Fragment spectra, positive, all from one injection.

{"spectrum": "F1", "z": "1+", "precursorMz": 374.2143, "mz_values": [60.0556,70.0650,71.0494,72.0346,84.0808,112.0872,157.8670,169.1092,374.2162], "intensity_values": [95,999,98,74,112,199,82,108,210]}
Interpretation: Ion formula C14H28N7O5+; adduct and structure open. Another ion of the same compound would help confirm this. Elutes at 13.8 min. CE 50.
Peaks:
  70.0650: C4H8N+
  71.0494: C4H7O+
  84.0808: C5H10N+
  112.0872: C5H10N3+
  169.1092: C7H13N4O+
  374.2162: C14H28N7O5+ (precursor)

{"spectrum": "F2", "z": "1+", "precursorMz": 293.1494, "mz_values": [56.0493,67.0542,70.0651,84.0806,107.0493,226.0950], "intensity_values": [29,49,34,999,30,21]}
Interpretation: Ion formula probably C15H21N2O4+. Elutes at 13.2 min. CE 50.
Peaks:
  67.0542: C5H7+
  84.0806: C5H10N+

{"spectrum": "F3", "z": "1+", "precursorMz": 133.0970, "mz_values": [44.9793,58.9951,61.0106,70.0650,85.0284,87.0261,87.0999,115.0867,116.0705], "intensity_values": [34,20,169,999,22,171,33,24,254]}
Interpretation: Ion formula C5H13N2O2+; adduct and structure open. Another ion of the same compound would help confirm this. Elutes at 13.8 min. CE 50.
Peaks:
  70.0650: C4H8N+
  116.0705: C5H10NO2+

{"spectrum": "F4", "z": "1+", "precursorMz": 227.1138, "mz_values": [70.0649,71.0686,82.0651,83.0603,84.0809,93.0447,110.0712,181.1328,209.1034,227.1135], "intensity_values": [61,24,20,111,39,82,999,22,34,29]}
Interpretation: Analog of Histidinyl-Isoleucine (CCC(C)C(NC(=O)C(N)Cc1c[nH]cn1)C(=O)O); mass difference -42.0470, -C3H6. That gives C9H14N4O3 ([M+H]+). The link is tentative. Elutes at 12.5 min. CE 50.
Peaks:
  70.0649: C4H8N+
  83.0603: C4H7N2+
  84.0809: C5H10N+
  93.0447: C5H5N2+
  110.0712: C5H8N3+
  209.1034: C9H13N4O2+
  227.1135: C9H15N4O3+ (precursor)

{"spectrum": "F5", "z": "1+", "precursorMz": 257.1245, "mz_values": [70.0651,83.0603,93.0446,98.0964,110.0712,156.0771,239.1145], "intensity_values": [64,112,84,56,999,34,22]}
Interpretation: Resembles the [M+H]+ spectrum of histidyl-dl-valine (CC(C)C(NC(=O)C(N)Cc1cnc[nH]1)C(=O)O, m/z 255.1452); the precursor differs by +O -CH2. Ion C10H17N4O4+, neutral C10H16N4O4. Treat the relationship as a lead only. Elutes at 12.5 min. CE 50.
Peaks:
  70.0651: C4H8N+
  83.0603: C4H7N2+
  93.0446: C5H5N2+
  110.0712: C5H8N3+
  156.0771: C6H10N3O2+
  239.1145: C10H15N4O3+

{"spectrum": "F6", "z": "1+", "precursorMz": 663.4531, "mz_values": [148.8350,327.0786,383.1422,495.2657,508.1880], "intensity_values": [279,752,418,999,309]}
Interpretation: Ion formula C42H64O4P+; adduct and structure open. Elutes at 18.4 min. CE 50.
Ranked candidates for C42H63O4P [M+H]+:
  10% Tris(2,4-di-tert-butylphenyl)phosphate, CC(C)(C)c1ccc(OP(=O)(Oc2ccc(C(C)(C)C)cc2C(C)(C)C)Oc2ccc(C(C)(C)C)cc2C(C)(C)C)c(C(C)(C)C)c1
  3% tris[4-(2,4,4-trimethylpentan-2-yl)phenyl] phosphate, CC(C)(C)CC(C)(C)c1ccc(OP(=O)(Oc2ccc(C(C)(C)CC(C)(C)C)cc2)Oc2ccc(C(C)(C)CC(C)(C)C)cc2)cc1
  87% none of these
Peaks:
  327.0786: C18H16O4P+
  495.2657: C30H40O4P+

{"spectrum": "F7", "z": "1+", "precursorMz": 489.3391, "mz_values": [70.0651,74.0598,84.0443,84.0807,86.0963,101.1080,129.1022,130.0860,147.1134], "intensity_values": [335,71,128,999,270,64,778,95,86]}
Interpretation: Ion formula C22H45N6O6+; adduct and structure open. Elutes at 15.4 min. CE 50.
Peaks:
  70.0651: C4H8N+
  74.0598: C3H8NO+
  84.0443: C4H6NO+
  84.0807: C5H10N+
  86.0963: C5H12N+
  101.1080: C5H13N2+
  129.1022: C6H13N2O+
  130.0860: C6H12NO2+
  147.1134: C6H15N2O2+

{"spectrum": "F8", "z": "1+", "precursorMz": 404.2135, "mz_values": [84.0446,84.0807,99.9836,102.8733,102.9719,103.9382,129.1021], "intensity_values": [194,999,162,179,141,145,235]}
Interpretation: Ion formula C16H30N5O7+; adduct and structure open. Another ion of the same compound would help confirm this. Elutes at 15.2 min. CE 50.
Peaks:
  84.0446: C4H6NO+
  84.0807: C5H10N+
  129.1021: C6H13N2O+

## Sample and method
Species: Escherichia coli
Mass spectrometer: Thermo Orbitrap Exploris 240
Sample: time: 4 h; dose: 4x MIC; material: culture supernatant; strain: clinical isolate
Dataset: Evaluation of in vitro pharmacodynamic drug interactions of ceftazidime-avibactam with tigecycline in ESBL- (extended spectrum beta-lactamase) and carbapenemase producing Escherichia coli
